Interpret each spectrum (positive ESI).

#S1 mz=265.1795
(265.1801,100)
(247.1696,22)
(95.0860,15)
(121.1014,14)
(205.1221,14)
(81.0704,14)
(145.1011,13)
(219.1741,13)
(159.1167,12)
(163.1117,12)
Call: Composition C16H25O3+; not identified further. Observed at 540 s.

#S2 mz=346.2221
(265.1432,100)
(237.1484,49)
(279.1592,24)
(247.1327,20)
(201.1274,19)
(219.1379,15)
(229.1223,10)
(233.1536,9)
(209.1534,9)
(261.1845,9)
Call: Peaks explained: 279.1592 C16H23O4+, 265.1432 C15H21O4+, 237.1484 C14H21O3+. Ion C17H32NO6+, likely [M+NH4]+ of C17H28O6; structure open. Observed at 541 s.

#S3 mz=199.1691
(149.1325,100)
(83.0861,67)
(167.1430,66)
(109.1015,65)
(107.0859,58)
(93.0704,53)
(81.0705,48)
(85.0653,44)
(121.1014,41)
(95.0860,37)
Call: Composition C12H23O2+; not identified further. Observed at 540 s.

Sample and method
Source given for the study: environmental samples
Instrument: Q Exactive
Study design: Twenty-five common xenobiotics were spiked at several amounts into coastal seawater and stored at pH 2 or pH 7 for 20 h. Samples were then extracted on PPL resin to test extraction efficiency and possible hydrolytic degradation.
Storage ph: 2
Material: seawater extracted on PPL resin
Setting: coastal seawater pier
Dose: 10 ng
Treatment: xenobiotic mix spike
Time: 20 h
Study: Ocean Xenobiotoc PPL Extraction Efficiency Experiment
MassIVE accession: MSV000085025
